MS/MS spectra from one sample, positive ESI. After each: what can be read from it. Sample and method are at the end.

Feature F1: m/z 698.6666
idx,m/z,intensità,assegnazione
1,60.0449,67,C2H6NO+
2,69.0703,6,C5H9+
3,81.0701,8,C6H9+
4,86.0603,8,C4H8NO+
5,95.0856,8,C7H11+
6,252.2682,15,C17H34N+
7,264.2683,100,C18H34N+
8,265.2754,14,
9,282.2786,62,C18H36NO+
10,283.2824,12,
11,300.2891,19,C18H38NO2+
12,518.4915,7,
13,680.6559,17,C43H86NO4+ (loss of H2O)
14,681.6577,7,
Result: Ion formula C43H88NO5+; adduct and structure open. Class: Sphingolipids. tR 364 s.

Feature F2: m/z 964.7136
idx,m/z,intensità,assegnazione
1,57.0704,23,C4H9+
2,69.0703,4,C5H9+
3,71.0859,24,C5H11+
4,73.0651,12,C4H9O+
5,83.0858,5,C6H11+
6,85.1013,18,C6H13+
7,87.0441,19,C4H7O2+
8,89.0598,100,C4H9O2+
9,97.1012,6,C7H13+
10,111.1170,5,C8H15+
11,117.0909,9,C6H13O2+
12,131.0703,4,C6H11O3+
13,133.0859,49,C6H13O3+
14,177.1120,15,C8H17O4+
Result: Ion C48H102NO17+, likely [M+NH4]+ of C48H98O17; structure open. tR 322 s.
Possible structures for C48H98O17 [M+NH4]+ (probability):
CCCCCCCCCCCCCCCCOCCOCCOCCOCCOCCOCCOCCOCCOCCOCCOCCOCCOCCOCCOCCOCCO: 0.30
none of these: 0.70

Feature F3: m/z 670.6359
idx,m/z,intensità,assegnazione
1,59.0495,22,C3H7O+
2,60.0449,100,C2H6NO+
3,71.0858,14,C5H11+
4,73.0287,13,C3H5O2+
5,87.0441,15,C4H7O2+
6,89.0598,19,
7,133.0861,13,
8,252.2684,13,C17H34N+
9,264.2678,37,C18H34N+
10,282.2789,83,C18H36NO+
11,283.2827,17,
12,300.2900,24,C18H38NO2+
13,652.6256,30,C41H82NO4+ (loss of H2O)
14,653.6241,13,
Result: Ion C41H84NO5+, likely [M+H]+ of C41H83NO5; structure open. Class: Sphingolipids. tR 332 s.

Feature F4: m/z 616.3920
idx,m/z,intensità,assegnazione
1,69.0703,3,
2,87.0442,11,C4H7O2+
3,89.0598,22,C4H9O2+
4,99.0441,5,C5H7O2+
5,103.0390,53,C4H7O3+
6,131.0703,4,
7,133.0859,16,C6H13O3+
8,135.1169,6,C10H15+
9,147.0651,5,C6H11O4+
10,175.0970,3,
11,177.1120,4,
12,197.1536,100,C12H21O2+
13,198.1569,10,
14,235.1172,3,
Result: Ion C28H58NO13+, likely [M+NH4]+ of C28H54O13; structure open. tR 196 s.

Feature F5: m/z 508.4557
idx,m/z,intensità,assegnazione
1,57.0703,31,C4H9+
2,71.0859,31,C5H11+
3,85.1012,20,C6H13+
4,89.0598,100,
5,90.9397,4,
6,133.0860,57,
7,151.0962,6,C6H15O4+
8,239.1479,6,C10H23O6+
9,254.2474,9,C16H32NO+
10,282.2791,6,
11,334.8030,5,
12,351.9020,5,
13,451.4077,6,
14,491.4318,23,C28H59O6+ (loss of NH3)
Result: Ion C28H62NO6+, likely [M+NH4]+ of C28H58O6; structure open. Class: Organooxygen compounds. tR 351 s.
Possible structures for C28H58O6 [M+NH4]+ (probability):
2-[2-[2-[2-(2-octadecoxyethoxy)ethoxy]ethoxy]ethoxy]ethanol, CCCCCCCCCCCCCCCCCCOCCOCCOCCOCCOCCO: 0.48
none of these: 0.52

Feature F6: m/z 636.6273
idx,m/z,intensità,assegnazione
1,59.0496,5,C3H7O+
2,82.0653,6,C5H8N+
3,87.0441,9,C4H7O2+
4,89.0597,6,
5,250.2530,16,C17H32N+
6,252.2692,6,C17H34N+
7,264.2682,100,C18H34N+
8,265.2711,17,
9,278.2836,34,C19H36N+
10,279.2878,11,
11,282.2789,14,C18H36NO+
12,296.2942,3,
13,395.3690,6,
14,618.6235,6,
Result: Lipid: Cer 41:1;O2 (C41H81NO3, [M+H]+). tR 361 s.

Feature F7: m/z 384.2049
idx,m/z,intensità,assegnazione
1,57.0704,7,C4H9+
2,85.1014,100,C6H13+
3,86.1047,7,
4,95.0857,2,
5,99.0077,14,C4H3O3+
6,101.0234,6,C4H5O3+
7,117.0184,3,
8,180.9802,31,C4H5O6S+
9,198.9908,76,C4H7O7S+ (loss of C12H27N)
10,199.9940,4,
Result: Ion C16H34NO7S+, likely [M+NH4]+ of C16H30O7S; structure open. Class: Fatty Acyls. tR 206 s.
Possible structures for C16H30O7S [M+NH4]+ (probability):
1,4-di(hexan-2-yloxy)-1,4-dioxobutane-2-sulfonic acid, CCCCC(C)OC(=O)CC(C(=O)OC(C)CCCC)S(=O)(=O)O: 0.06
CC(C)CC(C)OC(=O)CC(C(=O)OC(C)CC(C)C)S(=O)(=O)O: 0.05
1,4-bis(2-ethylbutoxy)-1,4-dioxobutane-2-sulfonic acid, CCC(CC)COC(=O)CC(C(=O)OCC(CC)CC)S(=O)(=O)O: 0.04
1,4-dihexoxy-1,4-dioxobutane-2-sulfonic acid, CCCCCCOC(=O)CC(C(=O)OCCCCCC)S(=O)(=O)O: 0.03
CC(OC(=O)CC(C(=O)OC(C)C(C)(C)C)S(=O)(=O)O)C(C)(C)C: 0.03
none of these: 0.79

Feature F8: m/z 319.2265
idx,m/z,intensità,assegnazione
1,57.0703,40,C4H9+
2,67.0546,32,C5H7+
3,69.0702,49,C5H9+
4,71.0858,40,C5H11+
5,81.0700,66,C6H9+
6,83.0857,30,C6H11+
7,89.0234,40,
8,91.0543,33,C7H7+
9,93.0700,41,C7H9+
10,95.0855,49,C7H11+
11,119.0854,31,C9H11+
12,149.0599,34,
13,301.2158,48,C20H29O2+ (loss of H2O)
14,319.2241,100,C20H31O3+ precursor
Result: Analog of FA 18:4; mass difference +42.0106, +C2H2O. Formula C20H30O3, [M+H]+. The formula is firmer than the structure. tR 236 s.

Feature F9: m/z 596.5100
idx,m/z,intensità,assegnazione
1,57.0704,21,C4H9+
2,60.0448,7,
3,71.0858,25,C5H11+
4,83.0856,7,C6H11+
5,85.1013,19,C6H13+
6,89.0598,100,
7,97.1012,9,C7H13+
8,133.0859,53,
9,177.1122,12,
10,266.2842,8,C18H36N+
11,284.2941,12,C18H38NO+
12,312.3241,9,C20H42NO+
13,327.2018,7,C14H31O8+
14,578.5864,16,
Result: Ion C32H70NO8+, likely [M+NH4]+ of C32H66O8; structure open. Class: Organooxygen compounds. tR 349 s.
Possible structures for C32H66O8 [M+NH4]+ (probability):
CCCCCCCCCCCCCCCCCCOCCOCCOCCOCCOCCOCCOCCO: 0.51
none of these: 0.49

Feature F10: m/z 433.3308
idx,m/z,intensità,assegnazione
1,69.0703,31,C5H9+
2,81.0701,39,C6H9+
3,89.0598,41,
4,95.0856,43,C7H11+
5,97.0648,100,C6H9O+
6,97.1013,29,C7H13+
7,107.0858,34,C8H11+
8,109.0648,27,C7H9O+
9,109.1013,58,C8H13+
10,119.0855,48,C9H11+
11,133.0859,28,
12,177.1272,58,C12H17O+
13,397.3109,55,C27H41O2+ (loss of 2 H2O)
14,433.3321,59,C27H45O4+ precursor
Result: Ion formula C27H45O4+; adduct and structure open. Class: Steroids and steroid derivatives. tR 213 s.

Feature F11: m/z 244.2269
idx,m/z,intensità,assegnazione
1,57.0704,9,C4H9+ (loss of C10H21NO2)
2,62.0605,100,C2H8NO+ (loss of C12H22O)
3,71.0858,14,C5H11+ (loss of C9H19NO2)
4,81.0700,4,C6H9+ (loss of C8H21NO2)
5,83.0857,4,
6,85.1013,4,
7,95.0855,8,C7H11+ (loss of C7H19NO2)
8,99.0805,8,
9,109.1012,6,C8H13+ (loss of C6H17NO2)
10,123.1167,3,
11,189.1635,3,
12,226.2163,3,C14H28NO+ (loss of H2O)
13,227.2006,13,C14H27O2+ (loss of NH3)
14,244.2269,15,C14H30NO2+ precursor
Result: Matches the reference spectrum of N-lauroylethanolamine. Formula C14H29NO2, ion [M+H]+, structure CCCCCCCCCCCC(=O)NCCO. Chain isomers are possible. Belongs to Organonitrogen compounds. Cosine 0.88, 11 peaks. tR 227 s.

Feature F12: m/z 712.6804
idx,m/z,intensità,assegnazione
1,56.0500,9,C3H6N+
2,57.0704,12,C4H9+
3,60.0449,100,C2H6NO+
4,73.0287,10,C3H5O2+
5,81.0700,9,C6H9+
6,95.0854,9,C7H11+
7,252.2686,11,C17H34N+
8,264.2683,42,C18H34N+
9,265.2501,15,
10,282.2786,93,C18H36NO+
11,283.2820,15,
12,300.2887,26,C18H38NO2+
13,694.6707,24,C44H88NO4+ (loss of H2O)
14,695.6774,15,
Result: Ion formula C44H90NO5+; adduct and structure open. Class: Sphingolipids. tR 352 s.

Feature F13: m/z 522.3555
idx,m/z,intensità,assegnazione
1,60.0813,5,C3H10N+
2,71.0859,5,C5H11+
3,86.0966,18,C5H12N+
4,87.0443,4,
5,89.0598,13,
6,104.1070,88,C5H14NO+
7,105.1104,5,
8,121.0650,4,
9,124.9998,6,C2H6O4P+
10,133.0862,6,
11,184.0734,100,C5H15NO4P+
12,185.0771,4,
13,504.3459,5,C26H51NO6P+ (loss of H2O)
14,522.3563,12,C26H53NO7P+ precursor
Result: Level 3: LPC 18:1 | C26H52NO7P | [M+H]+. tR 251 s.

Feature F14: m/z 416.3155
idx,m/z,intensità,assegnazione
1,76.0396,100,C2H6NO2+
2,81.0701,16,C6H9+
3,85.0649,25,C5H9O+
4,95.0856,14,C7H11+
5,99.0441,18,C5H7O2+
6,107.0855,14,C8H11+
7,109.1013,13,C8H13+
8,121.1012,12,C9H13+
9,133.1011,14,C10H13+
10,193.1222,13,C12H17O2+
11,211.1329,18,C12H19O3+
12,323.2730,30,C24H35+ (loss of C2H7NO3)
13,341.2842,17,C24H37O+ (loss of C2H5NO2)
14,416.3167,24,C26H42NO3+ precursor
Result: Ion formula C26H42NO3+; adduct and structure open. Class: Steroids and steroid derivatives. tR 195 s.

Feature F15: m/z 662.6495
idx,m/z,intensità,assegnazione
1,57.0705,6,C4H9+
2,59.0496,18,C3H7O+
3,95.0856,7,C7H11+
4,262.2530,29,C18H32N+
5,264.2686,100,C18H34N+
6,265.2724,9,
7,278.2836,35,C19H36N+
8,282.2798,6,C18H36NO+
9,327.0800,6,
10,439.2015,8,
11,495.2665,21,
12,607.3900,8,
13,609.8422,6,
14,612.3947,6,
Result: Lipid Cer 43:2;O2 (C43H83NO3, [M+H]+); chains and positions are not fixed. tR 362 s.

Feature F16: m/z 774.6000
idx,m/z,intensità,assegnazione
1,57.0704,15,C4H9+
2,71.0858,16,C5H11+
3,73.0287,18,C3H5O2+
4,85.1014,10,C6H13+
5,86.0965,9,C5H12N+
6,87.0441,14,C4H7O2+
7,89.0598,54,
8,95.0856,7,C7H11+
9,103.0391,10,C4H7O3+
10,109.1013,5,C8H13+
11,133.0861,26,
12,177.1123,6,
13,184.0734,100,C5H15NO4P+
14,335.2950,7,C22H39O2+
Result: Level 3: PC 35:1 | C43H84NO8P | [M+H]+. tR 295 s.

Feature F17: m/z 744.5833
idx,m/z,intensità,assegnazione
1,57.0704,23,C4H9+
2,69.0702,4,C5H9+
3,71.0858,24,C5H11+
4,73.0651,10,C4H9O+
5,83.0857,5,C6H11+
6,85.1013,18,C6H13+
7,87.0442,9,C4H7O2+
8,89.0598,100,C4H9O2+
9,90.0630,4,
10,97.1012,7,C7H13+
11,117.0910,8,C6H13O2+
12,133.0859,50,C6H13O3+
13,177.1122,16,C8H17O4+
14,184.0735,4,
Result: Ion C38H82NO12+, likely [M+NH4]+ of C38H78O12; structure open. Class: Organooxygen compounds. tR 327 s.
Possible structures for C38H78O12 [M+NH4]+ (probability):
CCCCCCCCCCCCCCCCOCCOCCOCCOCCOCCOCCOCCOCCOCCOCCOCCO: 0.44
none of these: 0.56

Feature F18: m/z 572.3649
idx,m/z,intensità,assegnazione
1,59.0497,3,
2,69.0702,3,
3,87.0442,9,C4H7O2+
4,89.0598,16,C4H9O2+
5,99.0441,5,C5H7O2+
6,103.0390,47,C4H7O3+
7,131.0703,4,
8,133.0859,11,C6H13O3+
9,135.1168,5,C10H15+
10,147.0652,5,C6H11O4+
11,177.1124,3,
12,191.0914,2,
13,197.1536,100,C12H21O2+
14,198.1570,11,
Result: Ion C26H54NO12+, likely [M+NH4]+ of C26H50O12; structure open. tR 195 s.

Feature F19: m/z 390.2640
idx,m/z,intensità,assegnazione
1,60.0813,6,C3H10N+
2,67.0546,5,C5H7+
3,81.0701,5,C6H9+
4,85.0286,100,C4H5O2+
5,91.0544,6,C7H7+
6,93.0700,4,C7H9+
7,95.0856,4,C7H11+
8,117.0699,4,C9H9+
9,119.0856,5,C9H11+
10,131.0856,6,C10H11+
11,149.0235,16,C8H5O3+
12,281.2111,6,C17H29O3+ (loss of C6H7NO)
13,331.1902,5,C20H27O4+ (loss of C3H9N)
14,390.2644,25,C23H36NO4+ precursor
Result: Ion formula C23H36NO4+; adduct and structure open. Class: Fatty Acyls. tR 210 s.

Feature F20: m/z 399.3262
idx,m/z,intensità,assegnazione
1,81.0701,23,C6H9+
2,95.0856,17,C7H11+
3,107.0856,18,C8H11+
4,109.1012,38,C8H13+
5,119.0856,14,C9H11+
6,121.1012,13,C9H13+
7,145.1012,28,C11H13+
8,147.1168,13,C11H15+
9,159.1170,24,C12H15+
10,213.1639,16,C16H21+ (loss of C11H22O2)
11,255.2107,13,C19H27+ (loss of C8H16O2)
12,381.3155,100,C27H41O+ (loss of H2O)
13,382.3192,29,
14,399.3261,20,C27H43O2+ precursor
Result: Ion formula C27H43O2+; adduct and structure open. Class: Steroids and steroid derivatives. tR 201 s.

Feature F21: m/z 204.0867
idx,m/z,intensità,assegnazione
1,61.0288,4,
2,84.0445,32,C4H6NO+ (loss of C4H8O4)
3,96.0444,6,C5H6NO+ (loss of C3H8O4)
4,98.0601,7,C5H8NO+ (loss of C3H6O4)
5,109.0286,3,
6,126.0550,67,C6H8NO2+ (loss of C2H6O3)
7,127.0390,3,
8,127.0584,5,
9,138.0550,100,C7H8NO2+ (loss of CH6O3)
10,139.0583,8,
11,144.0655,26,C6H10NO3+ (loss of C2H4O2)
12,168.0657,14,C8H10NO3+ (loss of 2 H2O)
13,186.0760,6,C8H12NO4+ (loss of H2O)
14,204.0867,7,C8H14NO5+ precursor
Result: Ion formula C8H14NO5+; adduct and structure open. Class: Organooxygen compounds. tR 199 s.

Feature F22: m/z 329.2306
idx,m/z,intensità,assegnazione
1,67.0546,34,C5H7+
2,71.0859,25,C5H11+
3,81.0701,45,C6H9+
4,93.0700,40,C7H9+
5,95.0856,49,C7H11+
6,99.0441,25,
7,107.0856,28,C8H11+
8,109.1013,51,C8H13+
9,125.0962,31,C8H13O+
10,247.2055,23,C17H27O+ (loss of CH6O4)
11,265.2160,87,C17H29O2+ (loss of CH2O2 + H2O)
12,275.2003,46,C18H27O2+ (loss of 3 H2O)
13,293.2106,100,C18H29O3+ (loss of 2 H2O)
14,311.2215,29,C18H31O4+ (loss of H2O)
Result: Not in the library, but it fragments like Acaranoic acid (CCCCCCCCCCC1CC(C(=O)O)C(C)C(=O)O1) offset by +30.0106 = +CH2O. Likely C18H32O5, observed as [M+H]+. Treat the relationship as a lead only. tR 209 s.

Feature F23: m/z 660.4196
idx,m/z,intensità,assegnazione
1,59.0497,3,
2,69.0703,5,C5H9+
3,81.0701,3,
4,87.0442,14,C4H7O2+
5,89.0598,30,C4H9O2+
6,99.0441,7,C5H7O2+
7,103.0390,61,C4H7O3+
8,131.0706,4,C6H11O3+
9,133.0860,19,C6H13O3+
10,135.1168,6,C10H15+
11,147.0653,8,C6H11O4+
12,177.1122,5,C8H17O4+
13,197.1537,100,C12H21O2+
14,198.1569,10,
Result: Ion C30H62NO14+, likely [M+NH4]+ of C30H58O14; structure open. tR 196 s.

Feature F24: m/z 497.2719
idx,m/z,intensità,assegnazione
1,57.0704,45,C4H9+
2,71.0858,44,C5H11+
3,85.1013,30,C6H13+
4,87.0441,6,C4H7O2+
5,89.0598,100,C4H9O2+
6,90.0631,6,
7,103.0390,9,C4H7O3+
8,133.0859,61,C6H13O3+
9,177.1122,18,C8H17O4+
10,283.1747,21,C12H27O7+
11,441.2093,5,C20H34NaO9+ (loss of C4H8)
12,479.3947,12,
13,480.3987,5,
14,497.2721,72,C24H42NaO9+ precursor
Result: Ion C24H42NaO9+, likely [M+Na]+ of C24H42O9; structure open. tR 290 s.

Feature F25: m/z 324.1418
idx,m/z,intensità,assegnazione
1,67.0545,23,C5H7+
2,71.0858,45,C5H11+
3,81.0701,44,C6H9+
4,95.0855,45,C7H11+
5,99.0805,52,C6H11O+
6,109.1011,27,C8H13+
7,123.1167,76,C9H15+
8,151.0756,22,C9H11O2+ (loss of C5H12NNaO4)
9,155.0314,100,C5H8NaO4+ (loss of C9H15NO2)
10,155.1064,19,C9H15O2+ (loss of C5H8NNaO4)
11,176.0831,26,C11H12O2+•
12,259.1687,39,
13,277.1404,74,
14,324.1410,33,C14H23NNaO6+ precursor
Result: Ion C14H23NNaO6+, likely [M+Na]+ of C14H23NO6; structure open. tR 225 s.

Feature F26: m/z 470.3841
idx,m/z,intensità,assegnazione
1,81.0701,10,C6H9+
2,109.1012,18,C8H13+
3,145.1012,15,C11H13+
4,159.1170,11,C12H15+
5,227.1279,16,C12H19O4+
6,253.1949,12,C19H25+
7,255.2105,9,C19H27+
8,363.3049,14,
9,381.3154,100,C27H41O+ (loss of H11NO4)
10,382.3187,33,
11,399.3259,57,C27H43O2+ (loss of H9NO3)
12,400.3292,19,
13,417.3362,36,C27H45O3+ (loss of 2 H2O + NH3)
14,418.3398,11,
Result: Ion C27H52NO5+, likely [M+NH4]+ of C27H48O5; structure open. Class: Steroids and steroid derivatives. tR 202 s.
Possible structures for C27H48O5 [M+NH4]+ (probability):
5beta-Bufol, CC(CCCC(C)(O)CO)C1CCC2C3C(O)CC4CC(O)CCC4(C)C3CC(O)C12C: 0.14
5b-Cholestane-3a,7a,12a,24,25-pentol, CC(CCC(O)C(C)(C)O)C1CCC2C3C(O)CC4CC(O)CCC4(C)C3CC(O)C12C: 0.08
5b-Cholestane-3a,7a,12a,23R,25-pentol, CC(CC(O)CC(C)(C)O)C1CCC2C3C(O)CC4CC(O)CCC4(C)C3CC(O)C12C: 0.05
5beta-cholestane-3alpha,7alpha,12alpha,24,26-pentol, CC(CO)C(O)CCC(C)C1CCC2C3C(O)CC4CC(O)CCC4(C)C3CC(O)C12C: 0.04
none of these: 0.69

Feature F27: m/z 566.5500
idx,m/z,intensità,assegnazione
1,82.0653,7,C5H8N+
2,95.0856,4,
3,224.2371,5,C15H30N+
4,236.2374,56,C16H30N+
5,237.2407,8,
6,252.2686,9,C17H34N+
7,254.2477,5,C16H32NO+
8,264.2684,100,C18H34N+
9,265.2719,17,
10,282.2783,15,C18H36NO+
11,283.2828,3,
12,310.3089,4,C20H40NO+
13,311.2902,4,
14,548.5397,5,C36H70NO2+ (loss of H2O)
Result: Lipid: Cer 36:1;O2 (C36H71NO3, [M+H]+). tR 337 s.

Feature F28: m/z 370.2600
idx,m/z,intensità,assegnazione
1,67.0546,68,C5H7+
2,69.0703,49,C5H9+
3,79.0545,64,C6H7+
4,81.0701,83,C6H9+
5,91.0543,48,C7H7+
6,93.0701,92,C7H9+
7,95.0856,100,C7H11+
8,105.0700,55,C8H9+
9,107.0857,77,C8H11+
10,109.1013,44,C8H13+
11,119.0857,56,C9H11+
12,121.1013,48,C9H13+
13,131.0857,58,C10H11+
14,137.0598,54,C8H9O2+
Result: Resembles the [M+NH4]+ spectrum of 14-hydroxy-14-(hydroxymethyl)-5,9-dimethyltetracyclo[11.2.1.0,.0,]hexadecane-5-carboxylic acid (CC1(C(=O)O)CCCC2(C)C3CCC4CC3(CCC12)CC4(O)CO, m/z 354.2639); the precursor differs by +O. That gives C20H32O5 ([M+NH4]+). The link is tentative. tR 211 s.

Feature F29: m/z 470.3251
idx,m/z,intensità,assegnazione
1,60.0812,6,C3H10N+
2,67.0546,14,C5H7+
3,79.0544,8,C6H7+
4,81.0701,16,C6H9+
5,85.0286,100,C4H5O2+
6,91.0542,9,C7H7+
7,93.0700,11,C7H9+
8,95.0855,12,C7H11+
9,105.0699,7,C8H9+
10,107.0854,8,C8H11+
11,119.0855,7,C9H11+
12,121.1014,7,C9H13+
13,131.0856,7,C10H11+
14,470.3271,29,C29H44NO4+ precursor
Result: Ion formula C29H44NO4+; adduct and structure open. Class: Fatty Acyls. tR 248 s.

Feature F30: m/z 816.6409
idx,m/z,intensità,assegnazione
1,57.0340,8,C3H5O+
2,57.0704,23,C4H9+
3,59.0496,36,C3H7O+
4,71.0858,26,C5H11+
5,73.0651,11,C4H9O+
6,85.1013,18,C6H13+
7,87.0441,16,C4H7O2+
8,89.0598,100,C4H9O2+
9,97.1011,8,C7H13+
10,115.0752,6,C6H11O2+
11,117.0910,18,C6H13O2+
12,133.0859,54,C6H13O3+
13,177.1122,15,C8H17O4+
14,447.3474,5,C28H47O4+
Result: Ion C42H90NO13+, likely [M+NH4]+ of C42H86O13; structure open. Class: Organooxygen compounds. tR 346 s.
Possible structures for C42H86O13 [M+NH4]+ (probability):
CCCCCCCCCCCCCCCCCCOCCOCCOCCOCCOCCOCCOCCOCCOCCOCCOCCOCCO: 0.49
none of these: 0.51

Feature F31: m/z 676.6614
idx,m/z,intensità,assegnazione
1,57.0341,11,C3H5O+
2,59.0496,55,C3H7O+
3,60.0448,29,C2H6NO+
4,81.0700,4,C6H9+
5,87.0441,10,C4H7O2+
6,117.0910,14,C6H13O2+
7,175.1328,7,C9H19O3+
8,262.2533,10,C18H32N+
9,264.2682,100,C18H34N+
10,265.2729,17,
11,280.2626,8,C18H34NO+
12,282.2780,16,C18H36NO+
13,292.2992,54,C20H38N+
14,658.6489,7,C44H84NO2+ (loss of H2O)
Result: [M+H]+ of Cer 44:2;O2, C44H85NO3 (rule-based lipid annotation). tR 359 s.

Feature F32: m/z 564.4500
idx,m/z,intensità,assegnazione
1,57.0704,6,C4H9+
2,71.0860,7,C5H11+
3,87.0442,3,
4,89.0598,23,
5,95.0856,3,
6,133.0858,11,
7,281.2946,9,
8,282.2783,21,C18H36NO+
9,309.2782,100,C20H37O2+
10,309.3288,4,
11,310.2784,17,
12,310.3130,17,
13,327.3369,3,
14,392.3906,3,
Result: Ion formula C30H62NO8+; adduct and structure open. Class: Fatty Acyls. tR 322 s.

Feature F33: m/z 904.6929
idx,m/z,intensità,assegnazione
1,57.0704,24,C4H9+
2,71.0858,24,C5H11+
3,73.0651,10,C4H9O+
4,83.0856,5,C6H11+
5,85.1013,16,C6H13+
6,87.0441,15,C4H7O2+
7,89.0598,100,C4H9O2+
8,97.1011,7,C7H13+
9,111.1167,5,C8H15+
10,117.0910,10,C6H13O2+
11,131.0704,4,
12,133.0859,52,C6H13O3+
13,177.1121,16,C8H17O4+
14,447.3475,4,
Result: Ion C46H98NO15+, likely [M+NH4]+ of C46H94O15; structure open. Class: Organooxygen compounds. tR 345 s.
Possible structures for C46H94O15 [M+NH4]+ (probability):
CCCCCCCCCCCCCCCCCCOCCOCCOCCOCCOCCOCCOCCOCCOCCOCCOCCOCCOCCOCCO: 0.49
none of these: 0.51

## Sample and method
Organism: Homo sapiens
Mass spectrometer: Q Exactive
Extract: ethanol-water (9:1)
Time: day 5
Material: feces
Method: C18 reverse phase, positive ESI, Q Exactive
